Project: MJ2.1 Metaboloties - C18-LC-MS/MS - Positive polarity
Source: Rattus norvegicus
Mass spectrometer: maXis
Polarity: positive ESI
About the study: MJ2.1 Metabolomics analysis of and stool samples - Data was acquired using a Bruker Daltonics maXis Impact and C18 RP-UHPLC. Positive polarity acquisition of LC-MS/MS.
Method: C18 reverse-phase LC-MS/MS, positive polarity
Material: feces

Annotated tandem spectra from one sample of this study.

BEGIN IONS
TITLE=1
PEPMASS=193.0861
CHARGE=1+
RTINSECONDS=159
105.070 428 C8H9+ (C3H4O3 lost)
115.054 74 C9H7+ (C2H6O3 lost)
133.065 619 C9H9O+ (C2H4O2 lost)
135.044 61 C8H7O2+ (C3H6O lost)
143.061 42
161.060 999 C10H9O2+ (CH4O lost)
162.063 46
193.086 100 precursor
END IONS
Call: Composition C11H13O3+; not identified further.

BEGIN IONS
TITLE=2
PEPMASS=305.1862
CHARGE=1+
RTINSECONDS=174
136.076 195 C8H10NO+
164.071 662 C9H10NO2+
180.102 999 C10H14NO2+
181.104 62
182.081 95 C9H12NO3+
END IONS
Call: Best formula C17H24N2O3 as [M+H]+; not identified further.

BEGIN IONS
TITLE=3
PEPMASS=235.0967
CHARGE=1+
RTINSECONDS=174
55.018 67 C3H3O+
67.055 60 C5H7+
95.049 324 C6H7O+
107.049 164 C7H7O+
123.044 89 C7H7O2+
129.055 175 C6H9O3+
141.055 999 C7H9O3+ (C6H6O lost)
159.065 159 C7H11O4+ (C6H4 lost)
187.076 185 C12H11O2+ (CH4O2 lost)
235.097 242 precursor
END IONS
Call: Composition C13H15O4+; not identified further.

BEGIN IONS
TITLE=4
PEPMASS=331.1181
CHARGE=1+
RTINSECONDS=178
81.070 42 C6H9+
123.044 164 C7H7O2+
149.060 999 C9H9O2+
161.060 72 C10H9O2+
165.055 112 C9H9O3+
295.096 103 C18H15O4+ (2 H2O lost)
313.106 100 C18H17O5+ (H2O lost)
END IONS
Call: Ion C18H19O6+, likely [M+H]+ of C18H18O6; structure open. Class: Furanoid lignans.
Ranked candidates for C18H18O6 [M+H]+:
- 0.13 3,4-bis[(3,4-dihydroxyphenyl)methyl]oxolan-2-one, O=C1OCC(Cc2ccc(O)c(O)c2)C1Cc1ccc(O)c(O)c1
- 0.06 O=C1OCC(Cc2cc(O)cc(O)c2)C1Cc1cc(O)cc(O)c1 (in silico)
- 0.81 something else

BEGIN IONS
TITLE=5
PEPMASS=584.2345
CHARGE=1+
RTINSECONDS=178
70.066 72
86.097 61
103.054 46 C8H7+
131.049 999 C9H7O+
132.894 51
163.076 637 C10H11O2+
233.082 207 C13H13O4+
291.139 41 C20H19O2+
428.789 44
END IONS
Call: Ion C27H38NO13+, likely [M+NH4]+ of C27H34O13; structure open.
Ranked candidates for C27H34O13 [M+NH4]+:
- 0.09 COc1cc(C2OCC3C(c4cc(OC)c(OC5OC(CO)C(O)C(O)C5O)c(OC)c4)OCC23O)ccc1O (in silico)
- 0.06 COc1cc(C2OCC3(O)C(c4cc(OC)c(OC5OC(CO)C(O)C(O)C5O)c(OC)c4)OCC23)ccc1O (in silico)
- 0.03 COc1cc(C2OCC3(O)C(c4cc(OC)c(O)c(OC)c4)OCC23)ccc1OC1OC(CO)C(O)C(O)C1O
- 0.03 Fraxiresinol 1-O-glucoside, COc1cc(C2OCC3(OC4OC(CO)C(O)C(O)C4O)C(c4cc(OC)c(O)c(OC)c4)OCC23)ccc1O
- 0.79 something else

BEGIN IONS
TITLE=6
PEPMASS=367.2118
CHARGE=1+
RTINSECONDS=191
81.070 103 C6H9+
86.097 50
93.070 48 C7H9+
95.086 109 C7H11+
105.070 60 C8H9+
109.101 43 C8H13+
119.086 106 C9H11+
126.092 42
145.101 54 C11H13+
147.117 50 C11H15+
159.117 41 C12H15+
169.101 42 C13H13+
215.179 47 C16H23+
225.165 240 C17H21+
243.174 369 C17H23O+
267.175 51 C19H23O+
271.169 98 C18H23O2+ (C2H8O4 lost)
289.180 999 C18H25O3+ (C2H6O3 lost)
313.178 40
331.227 46
349.199 201
367.208 253 precursor
END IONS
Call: Composition C20H31O6+; not identified further.

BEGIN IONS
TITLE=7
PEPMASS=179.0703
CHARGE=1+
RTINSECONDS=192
55.018 163 C3H3O+
56.965 295
67.055 98 C5H7+
79.055 94 C6H7+
91.054 104 C7H7+ (C3H4O3 lost)
97.992 73
105.070 823 C8H9+ (C2H2O3 lost)
111.044 119 C6H7O2+ (C4H4O lost)
115.054 102 C9H7+ (CH2O2 + H2O lost)
116.002 98
117.070 123 C9H9+ (CH2O3 lost)
119.049 247 C8H7O+ (C2H4O2 lost)
133.065 999 C9H9O+ (CH2O2 lost)
134.012 64
136.028 168
155.975 138
161.060 91 C10H9O2+ (H2O lost)
END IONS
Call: Ion C10H11O3+, likely [M+H]+ of C10H10O3; structure open.

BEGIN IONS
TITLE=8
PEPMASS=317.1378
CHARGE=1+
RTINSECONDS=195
105.070 93 C8H9+
107.049 849 C7H7O+
109.101 97 C8H13+
131.086 53 C10H11+
133.065 999 C9H9O+
145.065 259 C10H9O+
147.117 56 C11H15+
161.060 191 C10H9O2+
179.070 120 C10H11O3+
187.076 478 C12H11O2+
193.123 77 C12H17O2+
205.086 124 C12H13O3+
211.148 93 C16H19+
239.107 124 C16H15O2+ (C2H6O3 lost)
253.194 101
263.107 390 C18H15O2+ (3 H2O lost)
271.205 127
281.117 878 C18H17O3+ (2 H2O lost)
282.121 93
299.125 296
300.197 156
317.136 133 precursor
END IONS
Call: Ion formula probably C18H21O5+.

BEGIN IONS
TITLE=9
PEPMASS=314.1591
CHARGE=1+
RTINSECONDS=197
55.055 110 C4H7+
83.086 348 C6H11+
126.091 999 C7H12NO+
196.133 76 C11H18NO2+
236.129 171 C13H18NO3+ (C2H6O3 lost)
250.144 50 C14H20NO3+ (CH2O2 + H2O lost)
278.139 131 C15H20NO4+ (2 H2O lost)
296.148 116 C15H22NO5+ (H2O lost)
314.159 147 precursor
END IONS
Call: Composition C15H24NO6+; not identified further.

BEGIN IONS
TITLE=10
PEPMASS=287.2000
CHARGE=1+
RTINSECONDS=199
67.055 52 C5H7+
69.070 56 C5H9+
70.065 51
86.096 94
95.086 193 C7H11+
105.070 52 C8H9+
107.085 55 C8H11+
109.101 54 C8H13+
119.085 99 C9H11+
121.065 98 C8H9O+
121.101 60 C9H13+
128.107 74
132.102 58
145.101 71 C11H13+
147.117 87 C11H15+
157.102 56 C12H13+
171.117 54 C13H15+
185.133 190 C14H17+
205.107 55
241.195 999 C18H25+ (CH2O2 lost)
269.191 77 C19H25O+ (H2O lost)
287.200 272 precursor
END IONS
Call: Composition C19H27O2+; not identified further.

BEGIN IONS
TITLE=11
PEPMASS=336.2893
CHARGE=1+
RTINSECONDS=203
55.055 17 C4H7+
58.066 93 C3H8N+
69.070 17 C5H9+
81.070 19 C6H9+
83.086 29 C6H11+
86.097 20 C5H12N+
91.054 312 C7H7+
95.085 24 C7H11+
99.119 14
105.070 15 C8H9+
107.049 15 C7H7O+
126.091 71 C7H12NO+
133.064 15 C9H9O+
210.112 73
211.114 17
226.216 19 C14H28NO+
228.233 28 C14H30NO+
244.227 161 C14H30NO2+ (C7H8 lost)
259.966 14
273.042 28
336.289 999 precursor
END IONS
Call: Ion C21H38NO2+, likely [M]+ of C21H38NO2; structure open.
Ranked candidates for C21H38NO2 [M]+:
- 0.19 C[N+](C)(CCCCCCCCCCC(O)CO)Cc1ccccc1 (in silico)
- 0.81 something else

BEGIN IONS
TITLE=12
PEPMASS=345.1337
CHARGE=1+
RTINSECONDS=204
93.070 46 C7H9+
121.065 999 C8H9O+
137.059 43 C8H9O2+
165.055 66 C9H9O3+
190.083 65
273.166 83
327.168 277
END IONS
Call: Composition C19H21O6+; not identified further.
Ranked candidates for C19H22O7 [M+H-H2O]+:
- 0.30 C=CC1C(O)OC=C(C(=O)OC)C1CC(=O)OCCc1ccc(O)cc1
- 0.07 COC(=O)C1=COC(C)C(C=O)C1CC(=O)OCCc1ccc(O)cc1
- 0.04 COC(=O)CC1C(C(=O)OCCc2ccc(O)cc2)=COC(C)C1C=O
- 0.59 something else
